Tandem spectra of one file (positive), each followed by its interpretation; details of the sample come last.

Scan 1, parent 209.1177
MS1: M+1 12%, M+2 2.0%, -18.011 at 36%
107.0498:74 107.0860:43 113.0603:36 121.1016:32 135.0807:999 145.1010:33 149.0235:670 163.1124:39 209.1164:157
The ion is C12H17O3+. May be an in-source fragment. (p = 0.99). Eluted at 3.9 min. CE 30.
Peak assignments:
209.1164 C12H17O3+ (precursor)
135.0807 C9H11O+ loss of C3H6O2
107.0860 C8H11+
107.0498 C7H7O+

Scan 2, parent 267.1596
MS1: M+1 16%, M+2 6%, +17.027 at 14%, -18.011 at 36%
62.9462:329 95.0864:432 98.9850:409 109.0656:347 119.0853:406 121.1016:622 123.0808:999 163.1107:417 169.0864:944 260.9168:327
The ion is C15H23O4+. (p = 0.93). Eluted at 3.9 min. CE 30.
Peak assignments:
169.0864 C9H13O3+ loss of C6H10O
123.0808 C8H11O+
121.1016 C9H13+
109.0656 C7H9O+
95.0864 C7H11+

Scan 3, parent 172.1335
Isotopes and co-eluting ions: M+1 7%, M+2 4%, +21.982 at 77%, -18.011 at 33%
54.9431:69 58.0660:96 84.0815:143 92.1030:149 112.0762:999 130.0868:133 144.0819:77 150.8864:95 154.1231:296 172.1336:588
Ion C9H18NO2+, likely [M+H]+ of C9H17NO2; structure open. (p = 0.93). Eluted at 3.9 min. CE 30.
Peak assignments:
172.1336 C9H18NO2+ (precursor)
154.1231 C9H16NO+ loss of H2O
130.0868 C6H12NO2+ loss of C3H6
112.0762 C6H10NO+ loss of C3H8O
84.0815 C5H10N+ loss of C4H8O2
58.0660 C3H8N+

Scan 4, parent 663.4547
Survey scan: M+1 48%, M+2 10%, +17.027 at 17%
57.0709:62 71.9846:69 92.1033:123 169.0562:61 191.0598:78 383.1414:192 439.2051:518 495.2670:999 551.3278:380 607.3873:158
Level 2: Tris(2,4-di-tert-butylphenyl)phosphate | C42H63O4P | [M+H]+ | CC(C)(C)c1cc(C(C)(C)C)ccc1OP(=O)(Oc1ccc(C(C)(C)C)cc1C(C)(C)C)Oc1ccc(C(C)(C)C)cc1C(C)(C)C. Eluted at 3.9 min. CE 30.
Peak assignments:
495.2670 C30H40O4P+
439.2051 C26H32O4P+

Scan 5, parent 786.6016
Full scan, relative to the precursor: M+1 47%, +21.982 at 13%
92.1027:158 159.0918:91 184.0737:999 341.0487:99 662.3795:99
PC 36:2, C44H84NO8P, [M+H]+; phosphatidylcholine by its class-specific fragments. Sum composition; the individual chains are not resolved. Eluted at 3.9 min. CE 30.
Peak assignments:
184.0737 C5H15NO4P+

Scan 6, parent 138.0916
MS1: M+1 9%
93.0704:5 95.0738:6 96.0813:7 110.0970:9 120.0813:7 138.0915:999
The ion is C8H12NO+. (p = 1.00). Eluted at 4.0 min. CE 30.
Peak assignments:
138.0915 C8H12NO+ (precursor)
120.0813 C8H10N+ loss of H2O
110.0970 C7H12N+ loss of CO
96.0813 C6H10N+ loss of C2H2O
93.0704 C7H9+ loss of CH3NO

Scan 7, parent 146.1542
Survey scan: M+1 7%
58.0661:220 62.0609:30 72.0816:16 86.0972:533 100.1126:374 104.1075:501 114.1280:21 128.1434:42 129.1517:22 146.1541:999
Ion C8H20NO+, likely [M+H]+ of C8H19NO; structure open. Likely class: Organonitrogen compounds. (p = 0.90). Eluted at 4.0 min. CE 30.
Structure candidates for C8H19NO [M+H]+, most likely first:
N-ethyl-N-propylpropan-1-amine oxide, CCC[N+]([O-])(CC)CCC 31%
CCCC[N+](C)([O-])CCC (in silico) 6%
something else 63%
Peak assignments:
146.1541 C8H20NO+ (precursor)
128.1434 C8H18N+ loss of H2O
104.1075 C5H14NO+ loss of C3H6
100.1126 C6H14N+ loss of C2H6O
86.0972 C5H12N+ loss of C3H8O
62.0609 C2H8NO+ loss of C6H12
58.0661 C3H8N+ loss of C5H12O

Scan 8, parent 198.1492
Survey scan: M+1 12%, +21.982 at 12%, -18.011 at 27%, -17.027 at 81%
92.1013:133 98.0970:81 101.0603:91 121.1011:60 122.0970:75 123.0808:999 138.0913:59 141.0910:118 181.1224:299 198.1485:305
The ion is C11H20NO2+. (p = 1.00). Eluted at 4.1 min. CE 30.
Peak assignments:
198.1485 C11H20NO2+ (precursor)
141.0910 C8H13O2+ loss of C3H7N
138.0913 C8H12NO+ loss of C3H8O
123.0808 C8H11O+ loss of C3H9NO
122.0970 C8H12N+ loss of C3H8O2
121.1011 C9H13+ loss of C2H7NO2
101.0603 C5H9O2+ loss of C6H11N
98.0970 C6H12N+

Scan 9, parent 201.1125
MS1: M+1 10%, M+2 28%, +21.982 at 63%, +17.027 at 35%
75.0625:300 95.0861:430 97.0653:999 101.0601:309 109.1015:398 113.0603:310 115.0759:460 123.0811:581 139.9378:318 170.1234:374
The ion is C10H17O4+. (p = 0.99). Eluted at 4.1 min. CE 30.
Peak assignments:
123.0811 C8H11O+ loss of C2H6O3
115.0759 C6H11O2+ loss of C4H6O2
113.0603 C6H9O2+ loss of C4H8O2
109.1015 C8H13+ loss of C2H4O4
101.0601 C5H9O2+
97.0653 C6H9O+
95.0861 C7H11+

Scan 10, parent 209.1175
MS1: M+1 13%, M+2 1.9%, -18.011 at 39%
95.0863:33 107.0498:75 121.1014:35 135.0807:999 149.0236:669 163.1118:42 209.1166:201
The ion is C12H17O3+. May be an in-source fragment. (p = 0.99). Eluted at 4.1 min. CE 30.
Peak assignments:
209.1166 C12H17O3+ (precursor)
163.1118 C11H15O+ loss of CH2O2
135.0807 C9H11O+ loss of C3H6O2
107.0498 C7H7O+

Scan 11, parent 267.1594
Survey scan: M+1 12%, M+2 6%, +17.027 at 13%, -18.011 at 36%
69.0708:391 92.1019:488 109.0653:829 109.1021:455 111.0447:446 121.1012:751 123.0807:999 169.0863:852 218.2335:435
The ion is C15H23O4+. (p = 1.00). Eluted at 4.1 min. CE 30.
Peak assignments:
169.0863 C9H13O3+ loss of C6H10O
123.0807 C8H11O+
121.1012 C9H13+
111.0447 C6H7O2+
109.1021 C8H13+
109.0653 C7H9O+
69.0708 C5H9+

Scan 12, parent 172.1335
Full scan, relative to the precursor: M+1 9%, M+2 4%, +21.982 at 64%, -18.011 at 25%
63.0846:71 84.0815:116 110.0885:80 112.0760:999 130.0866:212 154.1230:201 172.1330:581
Ion C9H18NO2+, likely [M+H]+ of C9H17NO2; structure open. (p = 0.92). Eluted at 4.1 min. CE 30.
Peak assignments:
172.1330 C9H18NO2+ (precursor)
154.1230 C9H16NO+ loss of H2O
130.0866 C6H12NO2+ loss of C3H6
112.0760 C6H10NO+ loss of C3H8O
84.0815 C5H10N+ loss of C4H8O2

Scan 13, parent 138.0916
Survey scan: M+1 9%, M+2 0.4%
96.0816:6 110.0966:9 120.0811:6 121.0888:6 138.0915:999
The ion is C8H12NO+. (p = 0.98). Eluted at 4.1 min. CE 30.
Peak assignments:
138.0915 C8H12NO+ (precursor)
121.0888 C8H11N+•
120.0811 C8H10N+ loss of H2O
110.0966 C7H12N+ loss of CO
96.0816 C6H10N+ loss of C2H2O

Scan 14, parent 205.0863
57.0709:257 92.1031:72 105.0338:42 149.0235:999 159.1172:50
The ion is C12H13O3+. (p = 0.92). Eluted at 4.1 min. CE 30.
Structure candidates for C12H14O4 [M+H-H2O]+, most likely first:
Monobutyl phthalate, CCCCOC(=O)c1ccccc1C(=O)O 30%
Diethyl phthalate, CCOC(=O)c1ccccc1C(=O)OCC 9%
something else 61%
Peak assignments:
149.0235 C8H5O3+ loss of C4H8
105.0338 C7H5O+
57.0709 C4H9+

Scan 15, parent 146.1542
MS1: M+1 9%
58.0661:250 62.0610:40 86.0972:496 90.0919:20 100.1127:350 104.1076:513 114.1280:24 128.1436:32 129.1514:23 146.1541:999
Ion C8H20NO+, likely [M+H]+ of C8H19NO; structure open. Likely class: Organonitrogen compounds. (p = 0.90). Eluted at 4.2 min. CE 30.
Structure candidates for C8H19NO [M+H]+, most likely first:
N-ethyl-N-propylpropan-1-amine oxide, CCC[N+]([O-])(CC)CCC 31%
CCCC[N+](C)([O-])CCC (in silico) 6%
something else 63%
Peak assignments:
146.1541 C8H20NO+ (precursor)
128.1436 C8H18N+ loss of H2O
114.1280 C7H16N+ loss of CH4O
104.1076 C5H14NO+ loss of C3H6
100.1127 C6H14N+ loss of C2H6O
86.0972 C5H12N+ loss of C3H8O
62.0610 C2H8NO+ loss of C6H12
58.0661 C3H8N+ loss of C5H12O

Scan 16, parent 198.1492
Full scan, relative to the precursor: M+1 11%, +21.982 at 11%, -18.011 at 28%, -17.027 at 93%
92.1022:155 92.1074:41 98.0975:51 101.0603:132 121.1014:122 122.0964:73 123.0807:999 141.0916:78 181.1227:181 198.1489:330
The ion is C11H20NO2+. (p = 1.00). Eluted at 4.2 min. CE 30.
Peak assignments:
198.1489 C11H20NO2+ (precursor)
181.1227 C11H17O2+ loss of NH3
141.0916 C8H13O2+ loss of C3H7N
123.0807 C8H11O+ loss of C3H9NO
122.0964 C8H12N+ loss of C3H8O2
121.1014 C9H13+ loss of C2H7NO2
101.0603 C5H9O2+ loss of C6H11N
98.0975 C6H12N+

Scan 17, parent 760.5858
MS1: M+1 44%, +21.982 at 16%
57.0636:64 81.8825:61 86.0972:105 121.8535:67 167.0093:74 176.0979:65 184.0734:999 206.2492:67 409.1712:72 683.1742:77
phosphatidylcholine; PC 34:1; C42H82NO8P; [M+H]+. Sum composition; the individual chains are not resolved. Eluted at 4.2 min. CE 30.
Peak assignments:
184.0734 C9H12O4+•
86.0972 C5H12N+

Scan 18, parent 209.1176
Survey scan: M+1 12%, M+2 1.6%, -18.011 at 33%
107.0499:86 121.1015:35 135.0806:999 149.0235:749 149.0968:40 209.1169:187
The ion is C12H17O3+. (p = 0.99). Eluted at 4.2 min. CE 30.
Peak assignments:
209.1169 C12H17O3+ (precursor)
149.0968 C10H13O+ loss of C2H4O2
135.0806 C9H11O+ loss of C3H6O2
107.0499 C7H7O+

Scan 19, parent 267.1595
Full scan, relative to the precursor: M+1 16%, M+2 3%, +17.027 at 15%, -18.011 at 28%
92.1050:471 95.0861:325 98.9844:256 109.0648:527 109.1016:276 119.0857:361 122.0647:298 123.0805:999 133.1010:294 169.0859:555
The ion is C15H23O4+. (p = 1.00). Eluted at 4.2 min. CE 30.
Peak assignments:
133.1010 C10H13+
123.0805 C8H11O+
119.0857 C9H11+
109.1016 C8H13+
109.0648 C7H9O+
95.0861 C7H11+

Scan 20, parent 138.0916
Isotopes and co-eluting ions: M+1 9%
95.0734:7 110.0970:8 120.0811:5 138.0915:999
The ion is C8H12NO+. (p = 0.98). Eluted at 4.3 min. CE 30.
Peak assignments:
138.0915 C8H12NO+ (precursor)
120.0811 C8H10N+ loss of H2O
110.0970 C7H12N+ loss of CO

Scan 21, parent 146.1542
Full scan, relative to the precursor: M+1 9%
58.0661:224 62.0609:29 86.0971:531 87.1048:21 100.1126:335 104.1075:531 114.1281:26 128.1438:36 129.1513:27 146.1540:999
Ion C8H20NO+, likely [M+H]+ of C8H19NO; structure open. Likely class: Organonitrogen compounds. (p = 0.90). Eluted at 4.3 min. CE 30.
Structure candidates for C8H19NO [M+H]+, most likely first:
N-ethyl-N-propylpropan-1-amine oxide, CCC[N+]([O-])(CC)CCC 31%
CCCC[N+](C)([O-])CCC (in silico) 6%
something else 63%
Peak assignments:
146.1540 C8H20NO+ (precursor)
128.1438 C8H18N+ loss of H2O
114.1281 C7H16N+ loss of CH4O
104.1075 C5H14NO+ loss of C3H6
100.1126 C6H14N+ loss of C2H6O
86.0971 C5H12N+ loss of C3H8O
62.0609 C2H8NO+ loss of C6H12
58.0661 C3H8N+ loss of C5H12O

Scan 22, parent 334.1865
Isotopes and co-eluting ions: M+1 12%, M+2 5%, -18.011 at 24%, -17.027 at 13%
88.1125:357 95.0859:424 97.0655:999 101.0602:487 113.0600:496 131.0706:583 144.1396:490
Tentative composition C15H28NO7+. (p = 0.76). Eluted at 4.3 min. CE 30.
Peak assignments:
131.0706 C6H11O3+
113.0600 C6H9O2+
101.0602 C5H9O2+
97.0655 C6H9O+
95.0859 C7H11+

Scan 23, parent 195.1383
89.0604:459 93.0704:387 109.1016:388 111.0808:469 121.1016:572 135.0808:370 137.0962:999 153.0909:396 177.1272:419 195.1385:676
The ion is C12H19O2+. (p = 1.00). Eluted at 4.4 min. CE 30.
Peak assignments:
195.1385 C12H19O2+ (precursor)
137.0962 C9H13O+ loss of C3H6O
135.0808 C9H11O+ loss of C3H8O
121.1016 C9H13+ loss of C3H6O2
111.0808 C7H11O+ loss of C5H8O
109.1016 C8H13+ loss of C4H6O2
93.0704 C7H9+

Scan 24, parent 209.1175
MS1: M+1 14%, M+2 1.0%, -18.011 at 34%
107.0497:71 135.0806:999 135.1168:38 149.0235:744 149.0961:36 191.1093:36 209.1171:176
The ion is C12H17O3+. (p = 0.99). Eluted at 4.4 min. CE 30.
Peak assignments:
209.1171 C12H17O3+ (precursor)
135.0806 C9H11O+ loss of C3H6O2
107.0497 C7H7O+

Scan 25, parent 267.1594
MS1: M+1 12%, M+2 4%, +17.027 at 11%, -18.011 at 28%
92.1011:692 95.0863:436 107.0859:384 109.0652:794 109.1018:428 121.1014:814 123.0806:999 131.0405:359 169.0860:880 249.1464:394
The ion is C15H23O4+. (p = 1.00). Eluted at 4.4 min. CE 30.
Peak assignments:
169.0860 C9H13O3+ loss of C6H10O
123.0806 C8H11O+
121.1014 C9H13+
109.1018 C8H13+
109.0652 C7H9O+
107.0859 C8H11+
95.0863 C7H11+

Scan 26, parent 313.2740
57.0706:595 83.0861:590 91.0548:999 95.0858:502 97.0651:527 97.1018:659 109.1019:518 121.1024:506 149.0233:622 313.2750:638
The ion is C19H37O3+. Likely class: Fatty Acyls. (p = 1.00). Eluted at 4.4 min. CE 30.
Peak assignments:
313.2750 C19H37O3+ (precursor)
121.1024 C9H13+
109.1019 C8H13+
97.1018 C7H13+
97.0651 C6H9O+
95.0858 C7H11+
91.0548 C7H7+
83.0861 C6H11+
57.0706 C4H9+

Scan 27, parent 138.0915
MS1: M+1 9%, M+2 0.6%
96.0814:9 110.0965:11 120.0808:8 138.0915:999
The ion is C8H12NO+. (p = 1.00). Eluted at 4.4 min. CE 30.
Structure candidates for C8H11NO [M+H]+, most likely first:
1,2,3,4,5,6-hexahydro-7H-cyclopenta[b]pyridin-7-one, O=C1CCC2=C1NCCC2 18%
something else 82%
Peak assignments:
138.0915 C8H12NO+ (precursor)
120.0808 C8H10N+ loss of H2O
110.0965 C7H12N+ loss of CO
96.0814 C6H10N+ loss of C2H2O

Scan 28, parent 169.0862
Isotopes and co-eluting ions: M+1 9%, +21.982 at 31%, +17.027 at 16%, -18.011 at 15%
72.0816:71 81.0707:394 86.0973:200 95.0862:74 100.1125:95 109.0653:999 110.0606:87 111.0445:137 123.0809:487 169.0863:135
Level 4: C9H13O3+. Eluted at 4.5 min. CE 30.
Peak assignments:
169.0863 C9H13O3+ (precursor)
123.0809 C8H11O+ loss of CH2O2
111.0445 C6H7O2+ loss of C3H6O
109.0653 C7H9O+ loss of C2H4O2
95.0862 C7H11+ loss of C2H2O3
81.0707 C6H9+ loss of C3H4O3

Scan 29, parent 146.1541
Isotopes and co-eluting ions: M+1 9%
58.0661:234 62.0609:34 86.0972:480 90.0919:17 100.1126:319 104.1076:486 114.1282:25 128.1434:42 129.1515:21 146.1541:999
Ion C8H20NO+, likely [M+H]+ of C8H19NO; structure open. Likely class: Organonitrogen compounds. (p = 0.90). Eluted at 4.5 min. CE 30.
Structure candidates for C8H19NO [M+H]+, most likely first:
N-ethyl-N-propylpropan-1-amine oxide, CCC[N+]([O-])(CC)CCC 31%
CCCC[N+](C)([O-])CCC (in silico) 6%
something else 63%
Peak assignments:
146.1541 C8H20NO+ (precursor)
128.1434 C8H18N+ loss of H2O
114.1282 C7H16N+ loss of CH4O
104.1076 C5H14NO+ loss of C3H6
100.1126 C6H14N+ loss of C2H6O
86.0972 C5H12N+ loss of C3H8O
62.0609 C2H8NO+ loss of C6H12
58.0661 C3H8N+ loss of C5H12O

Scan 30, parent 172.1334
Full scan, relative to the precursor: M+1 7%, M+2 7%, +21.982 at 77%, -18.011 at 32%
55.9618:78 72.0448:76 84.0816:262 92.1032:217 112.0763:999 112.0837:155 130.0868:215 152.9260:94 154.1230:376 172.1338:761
Ion C9H18NO2+, likely [M+H]+ of C9H17NO2; structure open. (p = 0.94). Eluted at 4.5 min. CE 30.
Peak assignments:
172.1338 C9H18NO2+ (precursor)
154.1230 C9H16NO+ loss of H2O
130.0868 C6H12NO2+ loss of C3H6
112.0763 C6H10NO+ loss of C3H8O
84.0816 C5H10N+ loss of C4H8O2
72.0448 C3H6NO+

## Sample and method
Sample origin: Homo sapiens
Instrument: Thermo Q Exactive Orbitrap
Method: positive ion mode, C18 reversed phase
Extract: methanol
Material: melanoma cells
Strain: A375
Run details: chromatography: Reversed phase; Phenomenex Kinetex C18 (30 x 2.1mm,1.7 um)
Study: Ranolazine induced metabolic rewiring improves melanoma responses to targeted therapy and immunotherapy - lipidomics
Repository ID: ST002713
